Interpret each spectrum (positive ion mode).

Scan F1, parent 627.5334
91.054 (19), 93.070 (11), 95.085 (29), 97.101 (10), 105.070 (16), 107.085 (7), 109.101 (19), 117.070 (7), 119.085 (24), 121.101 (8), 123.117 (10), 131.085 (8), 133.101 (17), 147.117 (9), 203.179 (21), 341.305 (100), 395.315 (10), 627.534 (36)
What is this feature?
Ion C41H71O4+, likely [M+H-H2O]+ of C41H72O5; structure open. Class: Glycerolipids. Estimated probability 0.95. Observed at 56.8 min.
Peak formulas, by exact mass: 627.534 = C41H71O4+ precursor | 395.315 = C24H43O4+ | 341.305 = C21H41O3+ | 203.179 = C15H23+ | 147.117 = C11H15+ | 133.101 = C10H13+ | 131.085 = C10H11+ | 123.117 = C9H15+ | 121.101 = C9H13+ | 119.085 = C9H11+ | 117.070 = C9H9+ | 109.101 = C8H13+ | 107.085 = C8H11+ | 105.070 = C8H9+ | 97.101 = C7H13+ | 95.085 = C7H11+ | 93.070 = C7H9+ | 91.054 = C7H7+

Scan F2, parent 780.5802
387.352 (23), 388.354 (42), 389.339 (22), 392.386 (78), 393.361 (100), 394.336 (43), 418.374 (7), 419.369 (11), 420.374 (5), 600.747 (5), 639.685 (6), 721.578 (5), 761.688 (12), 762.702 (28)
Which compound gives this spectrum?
Unassigned. Observed at 58.5 min.

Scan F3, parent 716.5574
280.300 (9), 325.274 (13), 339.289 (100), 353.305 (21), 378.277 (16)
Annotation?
Ion C40H79NO7P+, likely [M+H]+ of C40H78NO7P; structure open. Class: Glycerophospholipids. Estimated probability 1.00. Observed at 59.3 min.
Peak formulas, by exact mass: 378.277 = C19H41NO4P+ | 353.305 = C22H41O3+ | 339.289 = C21H39O3+ | 325.274 = C20H37O3+ | 280.300 = C19H38N+

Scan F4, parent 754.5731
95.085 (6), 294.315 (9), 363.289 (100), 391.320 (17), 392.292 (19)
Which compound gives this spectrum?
The ion is C43H81NO7P+. Class: Glycerophospholipids. Estimated probability 1.00. Observed at 59.7 min.
Peak formulas, by exact mass: 392.292 = C20H43NO4P+ | 391.320 = C25H43O3+ | 363.289 = C23H39O3+ | 294.315 = C20H40N+ | 95.085 = C7H11+

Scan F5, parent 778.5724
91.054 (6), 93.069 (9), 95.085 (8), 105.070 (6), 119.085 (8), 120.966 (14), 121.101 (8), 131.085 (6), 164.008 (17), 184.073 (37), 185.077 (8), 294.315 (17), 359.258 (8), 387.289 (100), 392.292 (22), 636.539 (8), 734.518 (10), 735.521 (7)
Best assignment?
The ion is C45H81NO7P+. Class: Glycerophospholipids. Estimated probability 1.00. Observed at 59.9 min.
Peak formulas, by exact mass: 392.292 = C20H43NO4P+ | 387.289 = C25H39O3+ | 359.258 = C23H35O3+ | 294.315 = C20H40N+ | 184.073 = C5H15NO4P+ | 131.085 = C10H11+ | 121.101 = C9H13+ | 119.085 = C9H11+ | 105.070 = C8H9+ | 95.085 = C7H11+ | 93.069 = C7H9+ | 91.054 = C7H7+

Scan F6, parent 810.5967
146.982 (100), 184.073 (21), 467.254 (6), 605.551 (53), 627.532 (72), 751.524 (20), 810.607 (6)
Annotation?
Unknown. Observed at 60.0 min.

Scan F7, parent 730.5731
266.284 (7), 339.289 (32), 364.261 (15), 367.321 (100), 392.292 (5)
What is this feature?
The ion is C41H81NO7P+. Class: Glycerophospholipids. Estimated probability 0.99. Observed at 60.5 min.
Peak formulas, by exact mass: 392.292 = C20H43NO4P+ | 367.321 = C23H43O3+ | 364.261 = C18H39NO4P+ | 339.289 = C21H39O3+ | 266.284 = C18H36N+

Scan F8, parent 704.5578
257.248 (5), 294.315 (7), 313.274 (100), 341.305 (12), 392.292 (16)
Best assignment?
PE O-34:1, C39H78NO7P, [M+H]+ (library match). Class: ether phosphatidylethanolamine. Observed at 60.5 min.
Peak formulas, by exact mass: 392.292 = C20H43NO4P+ | 341.305 = C21H41O3+ | 313.274 = C19H37O3+ | 294.315 = C20H40N+ | 257.248 = C16H33O2+

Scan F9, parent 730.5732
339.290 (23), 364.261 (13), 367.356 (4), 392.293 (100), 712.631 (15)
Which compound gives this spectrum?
The ion is C41H81NO7P+. Class: Glycerophospholipids. Estimated probability 0.98. Observed at 61.6 min.
Peak formulas, by exact mass: 392.293 = C20H43NO4P+ | 367.356 = C24H47O2+ | 364.261 = C18H39NO4P+ | 339.290 = C21H39O3+

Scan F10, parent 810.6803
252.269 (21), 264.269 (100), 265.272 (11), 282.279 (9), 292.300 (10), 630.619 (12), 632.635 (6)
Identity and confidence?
Lipid: HexCer 18:1;O2/24:1 (C48H91NO8, [M+H]+). Double-bond positions are not determined. Observed at 62.7 min.
Peak formulas, by exact mass: 632.635 = C42H82NO2+ | 630.619 = C42H80NO2+ | 292.300 = C20H38N+ | 282.279 = C18H36NO+ | 264.269 = C18H34N+ | 252.269 = C17H34N+

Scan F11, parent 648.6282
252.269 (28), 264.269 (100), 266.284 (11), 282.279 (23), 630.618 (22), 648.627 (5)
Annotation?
ceramide; Cer 18:1;O2/24:1; C42H81NO3; [M+H]+. Double-bond positions are not determined. Observed at 62.8 min.
Peak formulas, by exact mass: 648.627 = C42H82NO3+ precursor | 630.618 = C42H80NO2+ (H2O lost) | 282.279 = C18H36NO+ | 266.284 = C18H36N+ | 264.269 = C18H34N+ | 252.269 = C17H34N+

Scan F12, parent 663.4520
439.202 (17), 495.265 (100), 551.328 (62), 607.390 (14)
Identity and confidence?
Neutral formula C42H63O4P ([M+H]+); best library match Tris(2,4-di-tert-butylphenyl)phosphate, SMILES CC(C)(C)c1ccc(OP(=O)(Oc2ccc(C(C)(C)C)cc2C(C)(C)C)Oc2ccc(C(C)(C)C)cc2C(C)(C)C)c(C(C)(C)C)c1. Regioisomers cannot be ruled out by MS2. Belongs to Organic acids and derivatives / Organic phosphoric acids and derivatives. Observed at 63.2 min.
Peak formulas, by exact mass: 607.390 = C38H56O4P+ (C4H8 lost) | 551.328 = C34H48O4P+ | 495.265 = C30H40O4P+ | 439.202 = C26H32O4P+

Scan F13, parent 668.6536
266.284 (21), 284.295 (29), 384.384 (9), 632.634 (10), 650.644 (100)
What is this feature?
Ion C42H86NO4+, likely [M+H]+ of C42H85NO4; structure open. Class: Sphingolipids. Estimated probability 1.00. Observed at 63.4 min.
Peak formulas, by exact mass: 650.644 = C42H84NO3+ (H2O lost) | 632.634 = C42H82NO2+ (2 H2O lost) | 384.384 = C24H50NO2+ | 284.295 = C18H38NO+ | 266.284 = C18H36N+

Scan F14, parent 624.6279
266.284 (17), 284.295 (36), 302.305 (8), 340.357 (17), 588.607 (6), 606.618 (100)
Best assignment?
C40H81NO3, seen as [M+H]+: Cer 40:0;O2. Belongs to ceramide. Observed at 64.5 min.
Peak formulas, by exact mass: 606.618 = C40H80NO2+ (H2O lost) | 588.607 = C40H78NO+ (2 H2O lost) | 340.357 = C22H46NO+ | 302.305 = C18H40NO2+ | 284.295 = C18H38NO+ | 266.284 = C18H36N+

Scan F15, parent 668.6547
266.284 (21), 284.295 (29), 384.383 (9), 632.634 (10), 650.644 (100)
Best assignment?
Ion C42H86NO4+, likely [M+H]+ of C42H85NO4; structure open. Class: Sphingolipids. Estimated probability 1.00. Observed at 65.3 min.
Peak formulas, by exact mass: 650.644 = C42H84NO3+ (H2O lost) | 632.634 = C42H82NO2+ (2 H2O lost) | 384.383 = C24H50NO2+ | 284.295 = C18H38NO+ | 266.284 = C18H36N+

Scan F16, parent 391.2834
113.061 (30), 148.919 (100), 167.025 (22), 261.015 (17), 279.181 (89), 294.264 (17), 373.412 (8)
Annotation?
No annotation. Observed at 65.3 min.

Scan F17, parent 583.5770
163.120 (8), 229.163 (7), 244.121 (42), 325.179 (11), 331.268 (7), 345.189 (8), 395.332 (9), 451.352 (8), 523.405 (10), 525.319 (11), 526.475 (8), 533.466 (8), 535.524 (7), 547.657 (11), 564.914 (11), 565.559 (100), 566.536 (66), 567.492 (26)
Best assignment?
No annotation. Observed at 65.9 min.

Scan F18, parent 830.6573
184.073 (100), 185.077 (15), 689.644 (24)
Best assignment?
The ion is C47H93NO8P+. Class: Glycerophospholipids. Estimated probability 0.97. Observed at 66.1 min.
Peak formulas, by exact mass: 689.644 = C45H85O4+ | 184.073 = C5H15NO4P+

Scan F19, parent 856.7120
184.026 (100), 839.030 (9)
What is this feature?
Not annotated. Observed at 68.4 min.

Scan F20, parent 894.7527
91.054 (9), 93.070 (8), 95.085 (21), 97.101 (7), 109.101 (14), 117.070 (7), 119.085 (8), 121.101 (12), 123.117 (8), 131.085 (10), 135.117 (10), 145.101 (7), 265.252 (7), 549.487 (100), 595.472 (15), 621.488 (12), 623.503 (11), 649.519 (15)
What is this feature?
[M+NH4]+ of TG 54:7, C57H96O6 (rule-based lipid annotation). Only the total of carbons and double bonds is known. Observed at 69.3 min.
Peak formulas, by exact mass: 649.519 = C43H69O4+ | 623.503 = C41H67O4+ | 621.488 = C41H65O4+ | 595.472 = C39H63O4+ | 549.487 = C35H65O4+ | 265.252 = C18H33O+ | 145.101 = C11H13+ | 135.117 = C10H15+ | 131.085 = C10H11+ | 123.117 = C9H15+ | 121.101 = C9H13+ | 119.085 = C9H11+ | 117.070 = C9H9+ | 109.101 = C8H13+ | 97.101 = C7H13+ | 95.085 = C7H11+ | 93.070 = C7H9+ | 91.054 = C7H7+

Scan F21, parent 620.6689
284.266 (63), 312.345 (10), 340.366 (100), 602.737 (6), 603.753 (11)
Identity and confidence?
Unknown. Observed at 69.4 min.

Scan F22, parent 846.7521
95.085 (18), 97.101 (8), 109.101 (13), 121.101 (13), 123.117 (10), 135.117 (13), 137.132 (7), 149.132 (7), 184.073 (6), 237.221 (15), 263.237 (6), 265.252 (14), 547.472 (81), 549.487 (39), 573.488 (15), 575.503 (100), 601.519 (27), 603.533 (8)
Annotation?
Lipid: TG 50:3 (C53H96O6, [M+NH4]+). Observed at 69.7 min.
Peak formulas, by exact mass: 603.533 = C39H71O4+ | 601.519 = C39H69O4+ | 575.503 = C37H67O4+ | 573.488 = C37H65O4+ | 549.487 = C35H65O4+ | 547.472 = C35H63O4+ | 265.252 = C18H33O+ | 263.237 = C18H31O+ | 237.221 = C16H29O+ | 149.132 = C11H17+ | 137.132 = C10H17+ | 135.117 = C10H15+ | 123.117 = C9H15+ | 121.101 = C9H13+ | 109.101 = C8H13+ | 97.101 = C7H13+ | 95.085 = C7H11+

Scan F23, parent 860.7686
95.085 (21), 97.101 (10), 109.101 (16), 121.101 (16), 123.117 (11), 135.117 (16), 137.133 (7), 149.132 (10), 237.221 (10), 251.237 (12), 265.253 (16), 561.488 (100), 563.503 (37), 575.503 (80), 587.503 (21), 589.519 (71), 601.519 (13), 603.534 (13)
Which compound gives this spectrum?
Lipid: TG 51:3 (C54H98O6, [M+NH4]+). Observed at 70.2 min.
Peak formulas, by exact mass: 603.534 = C39H71O4+ | 601.519 = C39H69O4+ | 589.519 = C38H69O4+ | 587.503 = C38H67O4+ | 575.503 = C37H67O4+ | 563.503 = C36H67O4+ | 561.488 = C36H65O4+ | 265.253 = C18H33O+ | 251.237 = C17H31O+ | 237.221 = C16H29O+ | 149.132 = C11H17+ | 137.133 = C10H17+ | 135.117 = C10H15+ | 123.117 = C9H15+ | 121.101 = C9H13+ | 109.101 = C8H13+ | 97.101 = C7H13+ | 95.085 = C7H11+

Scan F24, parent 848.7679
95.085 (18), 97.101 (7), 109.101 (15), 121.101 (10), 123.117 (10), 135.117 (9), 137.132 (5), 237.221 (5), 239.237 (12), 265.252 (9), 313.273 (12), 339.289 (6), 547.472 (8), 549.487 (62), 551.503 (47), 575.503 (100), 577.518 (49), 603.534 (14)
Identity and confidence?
Lipid: TG 50:2 (C53H98O6, [M+NH4]+). Sum composition; the individual chains are not resolved. Observed at 70.7 min.
Peak formulas, by exact mass: 603.534 = C39H71O4+ | 577.518 = C37H69O4+ | 575.503 = C37H67O4+ | 551.503 = C35H67O4+ | 549.487 = C35H65O4+ | 547.472 = C35H63O4+ | 339.289 = C21H39O3+ | 313.273 = C19H37O3+ | 265.252 = C18H33O+ | 239.237 = C16H31O+ | 237.221 = C16H29O+ | 137.132 = C10H17+ | 135.117 = C10H15+ | 123.117 = C9H15+ | 121.101 = C9H13+ | 109.101 = C8H13+ | 97.101 = C7H13+ | 95.085 = C7H11+

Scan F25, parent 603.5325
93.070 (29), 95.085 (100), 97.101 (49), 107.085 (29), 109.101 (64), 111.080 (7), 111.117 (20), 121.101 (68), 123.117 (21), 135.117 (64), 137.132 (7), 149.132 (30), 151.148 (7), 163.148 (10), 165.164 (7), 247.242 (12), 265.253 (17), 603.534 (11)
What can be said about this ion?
Ion C39H71O4+, likely [M+H-H2O]+ of C39H72O5; structure open. Class: Glycerolipids. Estimated probability 0.96. Observed at 71.2 min.
Peak formulas, by exact mass: 603.534 = C39H71O4+ precursor | 265.253 = C18H33O+ | 247.242 = C18H31+ | 165.164 = C12H21+ | 163.148 = C12H19+ | 151.148 = C11H19+ | 149.132 = C11H17+ | 137.132 = C10H17+ | 135.117 = C10H15+ | 123.117 = C9H15+ | 121.101 = C9H13+ | 111.117 = C8H15+ | 111.080 = C7H11O+ | 109.101 = C8H13+ | 107.085 = C8H11+ | 97.101 = C7H13+ | 95.085 = C7H11+ | 93.070 = C7H9+

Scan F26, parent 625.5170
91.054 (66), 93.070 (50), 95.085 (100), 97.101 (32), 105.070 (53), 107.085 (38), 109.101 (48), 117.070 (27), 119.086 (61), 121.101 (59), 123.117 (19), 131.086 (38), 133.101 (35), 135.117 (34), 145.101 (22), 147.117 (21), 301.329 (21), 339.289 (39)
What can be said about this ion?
Ion C41H69O4+, likely [M+H-H2O]+ of C41H70O5; structure open. Class: Glycerolipids. Estimated probability 0.95. Observed at 71.5 min.
Peak formulas, by exact mass: 339.289 = C21H39O3+ | 147.117 = C11H15+ | 145.101 = C11H13+ | 135.117 = C10H15+ | 133.101 = C10H13+ | 131.086 = C10H11+ | 123.117 = C9H15+ | 121.101 = C9H13+ | 119.086 = C9H11+ | 117.070 = C9H9+ | 109.101 = C8H13+ | 107.085 = C8H11+ | 105.070 = C8H9+ | 97.101 = C7H13+ | 95.085 = C7H11+ | 93.070 = C7H9+ | 91.054 = C7H7+

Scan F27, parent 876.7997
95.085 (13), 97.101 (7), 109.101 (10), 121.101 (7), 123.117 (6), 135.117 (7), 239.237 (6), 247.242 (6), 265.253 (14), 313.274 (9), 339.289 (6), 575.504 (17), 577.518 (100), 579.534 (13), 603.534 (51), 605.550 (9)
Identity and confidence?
[M+NH4]+ of TG 52:2, C55H102O6 (rule-based lipid annotation). Sum composition; the individual chains are not resolved. Observed at 71.5 min.
Peak formulas, by exact mass: 605.550 = C39H73O4+ | 603.534 = C39H71O4+ | 579.534 = C37H71O4+ | 577.518 = C37H69O4+ | 575.504 = C37H67O4+ | 339.289 = C21H39O3+ | 313.274 = C19H37O3+ | 265.253 = C18H33O+ | 247.242 = C18H31+ | 239.237 = C16H31O+ | 135.117 = C10H15+ | 123.117 = C9H15+ | 121.101 = C9H13+ | 109.101 = C8H13+ | 97.101 = C7H13+ | 95.085 = C7H11+

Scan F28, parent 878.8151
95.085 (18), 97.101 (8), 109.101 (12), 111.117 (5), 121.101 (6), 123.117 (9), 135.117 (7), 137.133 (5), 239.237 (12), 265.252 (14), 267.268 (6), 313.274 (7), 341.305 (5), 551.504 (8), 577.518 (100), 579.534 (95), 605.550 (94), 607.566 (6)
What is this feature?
triacylglycerol; TG 52:1; C55H104O6; [M+NH4]+. Observed at 72.1 min.
Peak formulas, by exact mass: 607.566 = C39H75O4+ | 605.550 = C39H73O4+ | 579.534 = C37H71O4+ | 577.518 = C37H69O4+ | 551.504 = C35H67O4+ | 341.305 = C21H41O3+ | 313.274 = C19H37O3+ | 267.268 = C18H35O+ | 265.252 = C18H33O+ | 239.237 = C16H31O+ | 137.133 = C10H17+ | 135.117 = C10H15+ | 123.117 = C9H15+ | 121.101 = C9H13+ | 111.117 = C8H15+ | 109.101 = C8H13+ | 97.101 = C7H13+ | 95.085 = C7H11+

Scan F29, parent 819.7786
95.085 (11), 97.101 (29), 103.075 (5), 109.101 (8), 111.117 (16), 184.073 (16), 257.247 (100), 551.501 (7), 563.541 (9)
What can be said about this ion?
Ion C53H103O5+, likely [M+H]+ of C53H102O5; structure open. Class: Glycerolipids. Estimated probability 0.95. Observed at 72.4 min.
Peak formulas, by exact mass: 563.541 = C37H71O3+ | 257.247 = C16H33O2+ | 184.073 = C9H12O4+• | 111.117 = C8H15+ | 109.101 = C8H13+ | 103.075 = C5H11O2+ | 97.101 = C7H13+ | 95.085 = C7H11+

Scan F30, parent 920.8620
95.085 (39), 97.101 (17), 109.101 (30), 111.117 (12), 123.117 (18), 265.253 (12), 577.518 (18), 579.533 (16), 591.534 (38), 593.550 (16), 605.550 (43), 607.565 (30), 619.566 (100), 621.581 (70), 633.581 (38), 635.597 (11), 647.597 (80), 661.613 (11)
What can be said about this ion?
Level 3: TG 55:1 | C58H110O6 | [M+NH4]+. Observed at 72.8 min.
Peak formulas, by exact mass: 661.613 = C43H81O4+ | 647.597 = C42H79O4+ | 635.597 = C41H79O4+ | 633.581 = C41H77O4+ | 621.581 = C40H77O4+ | 619.566 = C40H75O4+ | 607.565 = C39H75O4+ | 605.550 = C39H73O4+ | 593.550 = C38H73O4+ | 591.534 = C38H71O4+ | 579.533 = C37H71O4+ | 577.518 = C37H69O4+ | 265.253 = C18H33O+ | 123.117 = C9H15+ | 111.117 = C8H15+ | 109.101 = C8H13+ | 97.101 = C7H13+ | 95.085 = C7H11+

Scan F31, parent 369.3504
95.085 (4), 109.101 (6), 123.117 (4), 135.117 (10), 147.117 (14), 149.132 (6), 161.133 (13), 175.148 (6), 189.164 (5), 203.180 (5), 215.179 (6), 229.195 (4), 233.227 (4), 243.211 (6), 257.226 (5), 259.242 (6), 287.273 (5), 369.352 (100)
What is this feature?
The ion is C27H45+. Class: Steroids and steroid derivatives. Estimated probability 1.00. Observed at 73.1 min.
Peak formulas, by exact mass: 369.352 = C27H45+ precursor | 287.273 = C21H35+ (C6H10 lost) | 259.242 = C19H31+ | 257.226 = C19H29+ | 243.211 = C18H27+ | 233.227 = C17H29+ | 229.195 = C17H25+ | 215.179 = C16H23+ | 203.180 = C15H23+ | 189.164 = C14H21+ | 175.148 = C13H19+ | 161.133 = C12H17+ | 149.132 = C11H17+ | 147.117 = C11H15+ | 135.117 = C10H15+ | 123.117 = C9H15+ | 109.101 = C8H13+ | 95.085 = C7H11+

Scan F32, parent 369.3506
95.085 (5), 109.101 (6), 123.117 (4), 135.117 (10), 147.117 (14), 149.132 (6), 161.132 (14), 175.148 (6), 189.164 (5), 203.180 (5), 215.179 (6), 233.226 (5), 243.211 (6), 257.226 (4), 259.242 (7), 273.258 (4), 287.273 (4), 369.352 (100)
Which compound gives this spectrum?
The ion is C27H45+. Class: Steroids and steroid derivatives. Estimated probability 1.00. Observed at 74.2 min.
Peak formulas, by exact mass: 369.352 = C27H45+ precursor | 287.273 = C21H35+ (C6H10 lost) | 273.258 = C20H33+ (C7H12 lost) | 259.242 = C19H31+ | 257.226 = C19H29+ | 243.211 = C18H27+ | 233.226 = C17H29+ | 215.179 = C16H23+ | 203.180 = C15H23+ | 189.164 = C14H21+ | 175.148 = C13H19+ | 161.132 = C12H17+ | 149.132 = C11H17+ | 147.117 = C11H15+ | 135.117 = C10H15+ | 123.117 = C9H15+ | 109.101 = C8H13+ | 95.085 = C7H11+

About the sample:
Organism: Homo sapiens
Mass spectrometer: LTQ Orbitrap Velos
Time: 18 hours
Method: lipidomics, positive mode
Material: Calu-3 2B4 cells
Treatment: MERS-CoV expressing RFP infection
Title: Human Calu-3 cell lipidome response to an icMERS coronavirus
